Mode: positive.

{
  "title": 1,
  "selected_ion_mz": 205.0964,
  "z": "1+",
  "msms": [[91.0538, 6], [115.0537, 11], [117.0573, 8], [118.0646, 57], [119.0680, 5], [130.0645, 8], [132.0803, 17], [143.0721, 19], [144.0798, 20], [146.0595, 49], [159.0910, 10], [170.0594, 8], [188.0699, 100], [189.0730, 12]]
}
Assigned ions: 188.0699 C11H10NO2+, 118.0646 C8H8N+. Level 2: Tryptophan | C11H12N2O2 | [M+H]+ | NC(Cc1c[nH]c2ccccc12)C(=O)O. RT = 1.0 min

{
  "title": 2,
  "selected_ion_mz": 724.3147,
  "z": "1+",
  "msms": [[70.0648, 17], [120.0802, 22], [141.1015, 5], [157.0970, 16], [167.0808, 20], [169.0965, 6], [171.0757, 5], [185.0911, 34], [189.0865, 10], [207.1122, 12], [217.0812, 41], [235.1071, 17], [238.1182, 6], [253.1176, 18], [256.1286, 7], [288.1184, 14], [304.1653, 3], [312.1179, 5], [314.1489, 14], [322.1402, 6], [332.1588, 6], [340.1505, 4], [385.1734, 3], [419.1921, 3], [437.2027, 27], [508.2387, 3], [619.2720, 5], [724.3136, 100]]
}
Peaks explained: 437.2027 C20H29N4O7+, 253.1176 C12H17N2O4+, 217.0812 C8H13N2O5+, 185.0911 C8H13N2O3+, 167.0808 C8H11N2O2+, 120.0802 C8H10N+. Ion C31H46N7O13+, likely [M+H]+ of C31H45N7O13; structure open. Confidence 0.91. RT = 3.7 min

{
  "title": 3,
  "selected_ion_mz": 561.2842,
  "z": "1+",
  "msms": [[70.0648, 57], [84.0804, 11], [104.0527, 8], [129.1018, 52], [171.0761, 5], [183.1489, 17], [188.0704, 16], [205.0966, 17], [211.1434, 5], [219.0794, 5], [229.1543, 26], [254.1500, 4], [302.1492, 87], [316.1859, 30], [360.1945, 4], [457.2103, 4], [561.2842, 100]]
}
Assigned ions: 316.1859 C14H26N3O5+, 129.1018 C6H13N2O+, 70.0648 C4H8N+. Ion C27H41N6O5S+, likely [M+H]+ of C27H40N6O5S; structure open. Confidence 0.94. RT = 3.6 min.
Possible structures for C27H40N6O5S [M+H]+ (probability): CSCCC(N)C(=O)NC(CCCCN)C(=O)N1CCCC1C(=O)NC(Cc1c[nH]c2ccccc12)C(=O)O (in silico): 20%; not listed: 80%

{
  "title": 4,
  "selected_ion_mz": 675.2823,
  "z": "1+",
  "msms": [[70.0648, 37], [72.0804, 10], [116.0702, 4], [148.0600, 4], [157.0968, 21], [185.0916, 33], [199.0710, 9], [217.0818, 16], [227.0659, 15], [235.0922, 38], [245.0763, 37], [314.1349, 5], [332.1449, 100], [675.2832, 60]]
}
Fragment formulas: 332.1449 C13H22N3O7+, 235.0922 C8H15N2O6+. The ion is C27H43N6O14+. Confidence 0.92. RT = 1.2 min

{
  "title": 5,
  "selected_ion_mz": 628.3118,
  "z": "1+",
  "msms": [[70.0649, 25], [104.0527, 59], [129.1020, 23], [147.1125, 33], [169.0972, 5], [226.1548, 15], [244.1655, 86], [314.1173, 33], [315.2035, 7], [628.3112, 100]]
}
Fragments: 244.1655 C11H22N3O3+, 147.1125 C6H15N2O2+, 104.0527 C4H10NS+, 70.0649 C4H8N+. The ion is C27H46N7O8S+. Likely class: Polypeptides. Confidence 0.98. RT = 1.3 min

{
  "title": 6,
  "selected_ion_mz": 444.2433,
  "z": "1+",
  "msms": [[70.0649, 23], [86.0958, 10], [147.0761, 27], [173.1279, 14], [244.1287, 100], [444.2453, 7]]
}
Main product ions: 244.1287 C10H18N3O4+, 173.1279 C8H17N2O2+, 147.0761 C5H11N2O3+, 86.0958 C5H12N+, 70.0649 C4H8N+. Ion C19H34N5O7+, likely [M+H]+ of C19H33N5O7; structure open. Confidence 0.96. RT = 1.2 min

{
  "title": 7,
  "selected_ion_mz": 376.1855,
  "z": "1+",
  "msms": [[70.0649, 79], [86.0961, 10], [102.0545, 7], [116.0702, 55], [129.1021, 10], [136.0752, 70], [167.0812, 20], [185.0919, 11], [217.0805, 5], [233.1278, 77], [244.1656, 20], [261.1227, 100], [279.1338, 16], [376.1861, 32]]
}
Main product ions: 261.1227 C14H17N2O3+, 70.0649 C4H8N+. Ion C19H26N3O5+, likely [M+H]+ of C19H25N3O5; structure open. Confidence 0.98. RT = 1.1 min.
Possible structures for C19H25N3O5 [M+H]+ (probability): Pro-Tyr-Pro, O=C(NC(Cc1ccc(O)cc1)C(=O)N1CCCC1C(=O)O)C1CCCN1: 46%; Tyr-Pro-Pro, NC(Cc1ccc(O)cc1)C(=O)N1CCCC1C(=O)N1CCCC1C(=O)O: 6%; not listed: 48%

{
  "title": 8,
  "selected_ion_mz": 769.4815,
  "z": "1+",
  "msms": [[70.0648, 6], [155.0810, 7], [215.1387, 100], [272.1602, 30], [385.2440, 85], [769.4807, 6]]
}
Peaks explained: 215.1387 C10H19N2O3+, 155.0810 C7H11N2O2+, 70.0648 C4H8N+. The ion is C36H65N8O10+. Likely class: Polypeptides. Confidence 0.99. RT = 3.3 min

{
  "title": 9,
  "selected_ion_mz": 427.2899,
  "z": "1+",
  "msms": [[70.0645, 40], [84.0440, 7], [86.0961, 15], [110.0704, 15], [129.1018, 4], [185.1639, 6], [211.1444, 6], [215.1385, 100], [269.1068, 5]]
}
Fragment formulas: 215.1385 C10H19N2O3+, 185.1639 C10H21N2O+, 110.0704 C5H8N3+, 86.0961 C5H12N+, 84.0440 C4H6NO+, 70.0645 C4H8N+. Ion C21H39N4O5+, likely [M+H]+ of C21H38N4O5; structure open. Confidence 0.97. RT = 3.2 min.
Possible structures for C21H38N4O5 [M+H]+ (probability): CC(C)CC(NC(=O)C(N)C(C)C)C(=O)N1CCCC1C(=O)NC(C(=O)O)C(C)C: 15%; CCC(C)C(NC(=O)C(N)C(C)C)C(=O)N1CCCC1C(=O)NC(C(=O)O)C(C)C (in silico): 7%; not listed: 78%

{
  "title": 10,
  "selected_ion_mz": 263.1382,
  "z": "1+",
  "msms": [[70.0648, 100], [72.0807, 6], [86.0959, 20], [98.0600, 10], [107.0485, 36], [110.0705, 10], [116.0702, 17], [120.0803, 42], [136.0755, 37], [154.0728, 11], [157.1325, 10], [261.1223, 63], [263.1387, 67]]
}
Peaks explained: 136.0755 C8H10NO+, 120.0803 C8H10N+, 107.0485 C7H7O+, 70.0648 C4H8N+. Tentative composition C14H19N2O3+. Confidence 0.79. RT = 1.1 min

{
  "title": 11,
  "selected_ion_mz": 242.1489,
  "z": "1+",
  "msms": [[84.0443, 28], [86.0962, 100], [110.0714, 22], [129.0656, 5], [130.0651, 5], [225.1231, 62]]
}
Fragment formulas: 225.1231 C11H17N2O3+, 110.0714 C5H8N3+, 86.0962 C5H12N+, 84.0443 C4H6NO+. Ion C11H20N3O3+, likely [M+H]+ of C11H19N3O3; structure open. Confidence 0.82. RT = 1.3 min.
Possible structures for C11H19N3O3 [M+H]+ (probability): CC(C)CC1NC(=O)C(CCC(N)=O)NC1=O: 51%; 3-(5-butan-2-yl-3,6-dioxopiperazin-2-yl)propanamide, CCC(C)C1NC(=O)C(CCC(N)=O)NC1=O (in silico): 4%; not listed: 45%

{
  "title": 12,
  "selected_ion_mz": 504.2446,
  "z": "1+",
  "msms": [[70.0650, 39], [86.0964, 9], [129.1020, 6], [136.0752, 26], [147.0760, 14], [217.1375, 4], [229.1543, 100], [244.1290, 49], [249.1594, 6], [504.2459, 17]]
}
Fragments: 244.1290 C10H18N3O4+, 229.1543 C11H21N2O3+. Ion C24H34N5O7+, likely [M+H]+ of C24H33N5O7; structure open. Confidence 0.92. RT = 3.6 min.
Possible structures for C24H33N5O7 [M+H]+ (probability): NC(=O)CCC(NC(=O)C1CCCN1C(=O)C(Cc1ccc(O)cc1)NC(=O)C1CCCN1)C(=O)O (in silico): 16%; NC(=O)CCC(NC(=O)C1CCCN1C(=O)C1CCCN1C(=O)C(N)Cc1ccc(O)cc1)C(=O)O (in silico): 4%; not listed: 80%

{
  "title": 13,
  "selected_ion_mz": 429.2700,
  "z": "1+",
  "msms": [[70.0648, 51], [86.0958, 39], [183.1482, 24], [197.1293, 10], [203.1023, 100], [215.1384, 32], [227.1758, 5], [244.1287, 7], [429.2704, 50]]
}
Peaks explained: 203.1023 C8H15N2O4+, 70.0648 C4H8N+. Ion C20H37N4O6+, likely [M+H]+ of C20H36N4O6; structure open. Likely class: Polypeptides. Confidence 0.98. RT = 1.7 min.
Possible structures for C20H36N4O6 [M+H]+ (probability): CC(C)CC(N)C(=O)NC(CC(C)C)C(=O)N1CCCC1C(=O)NC(CO)C(=O)O (in silico): 5%; CCC(C)C(NC(=O)C(N)CC(C)C)C(=O)N1CCCC1C(=O)NC(CO)C(=O)O (in silico): 5%; CCC(C)C(N)C(=O)NC(C(=O)N1CCCC1C(=O)NC(CO)C(=O)O)C(C)CC (in silico): 3%; not listed: 87%

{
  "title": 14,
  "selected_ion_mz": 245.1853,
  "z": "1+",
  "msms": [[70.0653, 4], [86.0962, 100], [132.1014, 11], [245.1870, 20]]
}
Peaks explained: 132.1014 C6H14NO2+, 86.0962 C5H12N+. Ion C12H25N2O3+, likely [M+H]+ of C12H24N2O3; structure open. Confidence 0.93. RT = 1.7 min.
Possible structures for C12H24N2O3 [M+H]+ (probability): Leucylleucine, CC(C)CC(N)C(=O)NC(CC(C)C)C(=O)O: 30%; H-Leu-Ile-OH, CCC(C)C(NC(=O)C(N)CC(C)C)C(=O)O: 9%; H-Ile-Leu-OH, CCC(C)C(N)C(=O)NC(CC(C)C)C(=O)O: 6%; not listed: 55%

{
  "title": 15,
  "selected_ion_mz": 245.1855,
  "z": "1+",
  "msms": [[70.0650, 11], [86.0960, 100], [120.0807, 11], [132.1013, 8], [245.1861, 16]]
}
Fragments: 132.1013 C6H14NO2+, 120.0807 C8H10N+, 86.0960 C5H12N+, 70.0650 C4H8N+. Ion C12H25N2O3+, likely [M+H]+ of C12H24N2O3; structure open. Confidence 0.99. RT = 1.1 min

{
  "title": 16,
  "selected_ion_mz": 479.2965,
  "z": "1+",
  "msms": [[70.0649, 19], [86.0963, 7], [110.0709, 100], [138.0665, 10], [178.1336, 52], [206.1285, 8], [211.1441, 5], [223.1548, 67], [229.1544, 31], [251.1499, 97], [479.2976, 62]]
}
Assigned ions: 251.1499 C12H19N4O2+, 223.1548 C11H19N4O+, 178.1336 C10H16N3+, 110.0709 C5H8N3+. The ion is C23H39N6O5+. Likely class: Polypeptides. Confidence 1.00. RT = 3.5 min

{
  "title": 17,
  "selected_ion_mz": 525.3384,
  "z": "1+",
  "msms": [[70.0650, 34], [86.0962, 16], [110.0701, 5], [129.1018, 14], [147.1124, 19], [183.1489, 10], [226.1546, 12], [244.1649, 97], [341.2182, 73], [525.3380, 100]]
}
Assigned ions: 341.2182 C16H29N4O4+, 244.1649 C11H22N3O3+, 70.0650 C4H8N+. Ion C25H45N6O6+, likely [M+H]+ of C25H44N6O6; structure open. Likely class: Polypeptides. Confidence 0.96. RT = 1.4 min.
Possible structures for C25H44N6O6 [M+H]+ (probability): CCC(C)C(NC(=O)C(C)N)C(=O)N1CCCC1C(=O)N1CCCC1C(=O)NC(CCCCN)C(=O)O (in silico): 15%; CC(C)CC(NC(=O)C(C)N)C(=O)N1CCCC1C(=O)N1CCCC1C(=O)NC(CCCCN)C(=O)O (in silico): 9%; not listed: 76%

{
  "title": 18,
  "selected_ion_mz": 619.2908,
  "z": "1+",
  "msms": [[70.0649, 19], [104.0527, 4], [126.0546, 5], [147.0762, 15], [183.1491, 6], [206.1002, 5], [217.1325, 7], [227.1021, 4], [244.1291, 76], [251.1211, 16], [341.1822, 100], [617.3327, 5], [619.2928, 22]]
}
Main product ions: 244.1291 C10H18N3O4+, 70.0649 C4H8N+. Ion C29H43N6O7S+, likely [M+H]+ of C29H42N6O7S; structure open. Likely class: Polypeptides. Confidence 0.96. RT = 3.8 min.
Possible structures for C29H42N6O7S [M+H]+ (probability): CSCCC(N)C(=O)NC(Cc1ccccc1)C(=O)N1CCCC1C(=O)N1CCCC1C(=O)NC(CCC(N)=O)C(=O)O (in silico): 23%; not listed: 77%

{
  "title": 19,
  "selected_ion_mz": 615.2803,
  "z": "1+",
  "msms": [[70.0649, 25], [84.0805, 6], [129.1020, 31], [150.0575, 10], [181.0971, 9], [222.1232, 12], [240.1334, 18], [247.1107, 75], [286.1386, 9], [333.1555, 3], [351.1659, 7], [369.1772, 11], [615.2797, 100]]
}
Fragment formulas: 129.1020 C6H13N2O+, 70.0649 C4H8N+. Ion C26H43N6O9S+, likely [M+H]+ of C26H42N6O9S; structure open. Confidence 0.95. RT = 1.4 min.
Possible structures for C26H42N6O9S [M+H]+ (probability): CSCCC(NC(=O)C1CCCN1C(=O)C(CCC(=O)O)NC(=O)C(CCCCN)NC(=O)C1CCC(=O)N1)C(=O)O (in silico): 21%; not listed: 79%

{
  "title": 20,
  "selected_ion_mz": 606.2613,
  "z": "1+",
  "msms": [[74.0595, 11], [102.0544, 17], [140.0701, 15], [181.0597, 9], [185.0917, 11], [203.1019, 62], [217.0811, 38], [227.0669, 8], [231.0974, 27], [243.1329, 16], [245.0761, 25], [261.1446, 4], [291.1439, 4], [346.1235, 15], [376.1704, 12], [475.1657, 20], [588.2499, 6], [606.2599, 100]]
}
Fragments: 231.0974 C9H15N2O5+, 217.0811 C8H13N2O5+, 203.1019 C8H15N2O4+. Ion C24H40N5O13+, likely [M+H]+ of C24H39N5O13; structure open. Confidence 0.92. RT = 1.8 min

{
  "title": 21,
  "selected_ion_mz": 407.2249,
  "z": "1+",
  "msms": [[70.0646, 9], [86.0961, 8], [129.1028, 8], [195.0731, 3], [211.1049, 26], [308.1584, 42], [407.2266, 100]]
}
Assigned ions: 211.1049 C8H16N2NaO3+, 86.0961 C5H12N+, 70.0646 C4H8N+. Ion C18H32N4NaO5+, likely [M+Na]+ of C18H32N4O5; structure open. Confidence 0.96. RT = 3.3 min.
Possible structures for C18H32N4O5 [M+Na]+ (probability): CCC(C)C(N)C(=O)NCC(=O)N1CCCC1C(=O)NC(C(=O)O)C(C)C (in silico): 12%; CC(C)CC(N)C(=O)NCC(=O)N1CCCC1C(=O)NC(C(=O)O)C(C)C (in silico): 12%; not listed: 76%

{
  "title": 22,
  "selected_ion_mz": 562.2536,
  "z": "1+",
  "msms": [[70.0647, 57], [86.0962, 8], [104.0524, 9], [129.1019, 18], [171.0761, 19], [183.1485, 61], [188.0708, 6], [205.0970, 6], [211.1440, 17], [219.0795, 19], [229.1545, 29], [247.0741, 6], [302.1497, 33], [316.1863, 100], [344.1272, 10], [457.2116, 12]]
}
Fragments: 316.1863 C14H26N3O5+, 183.1485 C10H19N2O+, 70.0647 C4H8N+. Ion C23H40N5O9S+, likely [M+H]+ of C23H39N5O9S; structure open. Likely class: Polypeptides. Confidence 0.91. RT = 3.5 min

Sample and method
MS platform: impact II
Run details: dose: 30 uM; medium: LB; extract: C18 solid-phase extraction; run type: medium control; time: 24 h
Dataset: Burkholderia trimethoprim SCFM2vsLB
